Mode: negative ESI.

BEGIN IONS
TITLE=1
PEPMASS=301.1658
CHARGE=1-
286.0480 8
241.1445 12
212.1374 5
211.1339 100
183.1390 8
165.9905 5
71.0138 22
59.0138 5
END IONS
Ion formula C15H25O6-; adduct and structure open. CE 27.5.
Peaks: 241.1445: C13H21O4- | 211.1339: C12H19O3- | 183.1390: C11H19O2- | 71.0138: C3H3O2- | 59.0138: C2H3O2-

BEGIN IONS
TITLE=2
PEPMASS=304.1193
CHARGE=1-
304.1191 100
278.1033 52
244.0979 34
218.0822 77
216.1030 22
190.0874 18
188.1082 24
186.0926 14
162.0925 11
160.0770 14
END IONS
Best ion formula, uncertain: C16H18NO5-. CE 27.5.
Peaks: 304.1191: C16H18NO5- (precursor) | 278.1033: C14H16NO5- | 244.0979: C14H14NO3- | 218.0822: C12H12NO3- | 216.1030: C13H14NO2- | 190.0874: C11H12NO2- | 188.1082: C12H14NO- | 186.0926: C12H12NO- | 162.0925: C10H12NO- | 160.0770: C10H10NO-

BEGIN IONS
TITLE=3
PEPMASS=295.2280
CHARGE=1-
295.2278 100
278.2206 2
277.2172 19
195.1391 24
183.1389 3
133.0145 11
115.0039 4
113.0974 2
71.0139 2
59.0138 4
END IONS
Ion formula C18H31O3-; adduct and structure open. CE 27.5.
Peaks: 295.2278: C18H31O3- (precursor) | 277.2172: C18H29O2- | 195.1391: C12H19O2- | 183.1389: C11H19O2- | 113.0974: C7H13O- | 71.0139: C3H3O2- | 59.0138: C2H3O2-

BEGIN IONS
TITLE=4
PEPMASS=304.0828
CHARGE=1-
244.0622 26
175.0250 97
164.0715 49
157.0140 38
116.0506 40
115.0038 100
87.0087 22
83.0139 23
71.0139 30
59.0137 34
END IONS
Ion formula C15H14NO6-; adduct and structure open. CE 27.5.
Peaks: 244.0622: C13H10NO4- | 175.0250: C6H7O6- | 164.0715: C9H10NO2- | 157.0140: C6H5O5- | 116.0506: C8H6N- | 115.0038: C4H3O4- | 87.0087: C3H3O3- | 83.0139: C4H3O2- | 71.0139: C3H3O2- | 59.0137: C2H3O2-

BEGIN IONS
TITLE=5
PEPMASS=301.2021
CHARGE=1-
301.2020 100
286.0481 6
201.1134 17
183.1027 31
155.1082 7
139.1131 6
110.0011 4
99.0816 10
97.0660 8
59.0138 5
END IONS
Ion formula C16H29O5-; adduct and structure open. CE 27.5.
Peaks: 301.2020: C16H29O5- (precursor) | 201.1134: C10H17O4- | 183.1027: C10H15O3- | 155.1082: C9H15O2- | 139.1131: C9H15O- | 99.0816: C6H11O- | 97.0660: C6H9O- | 59.0138: C2H3O2-

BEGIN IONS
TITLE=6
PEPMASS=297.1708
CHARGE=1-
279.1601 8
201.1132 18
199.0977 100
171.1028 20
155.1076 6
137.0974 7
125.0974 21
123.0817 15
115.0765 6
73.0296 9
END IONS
Likely formula C16H26O5 ([M-H]-, ion C16H25O5-). CE 27.5.
Peaks: 279.1601: C16H23O4- | 201.1132: C10H17O4- | 199.0977: C10H15O4- | 171.1028: C9H15O3- | 155.1076: C9H15O2- | 137.0974: C9H13O- | 125.0974: C8H13O- | 123.0817: C8H11O- | 115.0765: C6H11O2- | 73.0296: C3H5O2-

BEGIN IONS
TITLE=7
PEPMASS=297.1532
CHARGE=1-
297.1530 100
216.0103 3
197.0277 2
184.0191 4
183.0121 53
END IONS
Likely formula C16H26O3S ([M-H]-, ion C16H25O3S-). Likely class: Benzene and substituted derivatives. CE 27.5.
Peaks: 297.1530: C16H25O3S- (precursor) | 197.0277: C9H9O3S- | 183.0121: C8H7O3S-
Candidates for C16H26O3S [M-H]-, with the chance of each: 4-decan-3-ylbenzenesulfonic acid, CCCCCCCC(CC)c1ccc(S(=O)(=O)O)cc1, p=0.19 | 4-decan-2-ylbenzenesulfonic acid, CCCCCCCCC(C)c1ccc(S(=O)(=O)O)cc1, p=0.07 | 4-decylbenzenesulfonic acid, CCCCCCCCCCc1ccc(S(=O)(=O)O)cc1, p=0.05 | 4-decan-5-ylbenzenesulfonic acid, CCCCCC(CCCC)c1ccc(S(=O)(=O)O)cc1, p=0.04 | C10-LAS, CCCCCCC(CCC)c1ccc(S(=O)(=O)O)cc1, p=0.04 | not listed, p=0.61

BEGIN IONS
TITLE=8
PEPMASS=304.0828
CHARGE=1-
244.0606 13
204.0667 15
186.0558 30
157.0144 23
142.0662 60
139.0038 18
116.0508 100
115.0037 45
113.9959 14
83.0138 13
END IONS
Ion formula C15H14NO6-; adduct and structure open. CE 27.5.
Peaks: 204.0667: C11H10NO3- | 186.0558: C11H8NO2- | 157.0144: C6H5O5- | 142.0662: C10H8N- | 116.0508: C8H6N- | 115.0037: C4H3O4- | 113.9959: C4H2O4-• | 83.0138: C4H3O2-

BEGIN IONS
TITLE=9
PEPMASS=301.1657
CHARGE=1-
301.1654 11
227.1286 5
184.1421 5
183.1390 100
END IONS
Likely formula C15H26O6 ([M-H]-, ion C15H25O6-). CE 27.5.
Peaks: 301.1654: C15H25O6- (precursor) | 227.1286: C12H19O4- | 183.1390: C11H19O2-

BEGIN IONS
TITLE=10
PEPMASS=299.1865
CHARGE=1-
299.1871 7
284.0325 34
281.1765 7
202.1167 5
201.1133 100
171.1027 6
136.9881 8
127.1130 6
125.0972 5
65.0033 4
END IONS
Likely formula C16H28O5 ([M-H]-, ion C16H27O5-). CE 27.5.
Peaks: 299.1871: C16H27O5- (precursor) | 281.1765: C16H25O4- | 201.1133: C10H17O4- | 171.1027: C9H15O3- | 127.1130: C8H15O- | 125.0972: C8H13O- | 65.0033: C4HO-

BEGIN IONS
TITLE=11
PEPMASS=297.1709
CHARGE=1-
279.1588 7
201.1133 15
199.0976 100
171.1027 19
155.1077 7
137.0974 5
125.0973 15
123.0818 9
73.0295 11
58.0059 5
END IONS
Likely formula C16H26O5 ([M-H]-, ion C16H25O5-). CE 27.5.
Peaks: 201.1133: C10H17O4- | 199.0976: C10H15O4- | 171.1027: C9H15O3- | 155.1077: C9H15O2- | 137.0974: C9H13O- | 125.0973: C8H13O- | 123.0818: C8H11O- | 73.0295: C3H5O2-

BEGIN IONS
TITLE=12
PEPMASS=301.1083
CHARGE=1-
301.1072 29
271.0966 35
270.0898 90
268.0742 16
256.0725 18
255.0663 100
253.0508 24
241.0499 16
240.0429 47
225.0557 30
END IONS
Likely formula C17H18O5 ([M-H]-, ion C17H17O5-). CE 27.5.
Peaks: 301.1072: C17H17O5- (precursor) | 270.0898: C16H14O4-• | 268.0742: C16H12O4-• | 255.0663: C15H11O4- | 253.0508: C15H9O4- | 240.0429: C14H8O4-• | 225.0557: C14H9O3-

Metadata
Organism listed for the study: Raphanus sativus
MS platform: Q Exactive
Project: Reference metabolome of Raphanus sativus, several tissues, redundant spectra removed
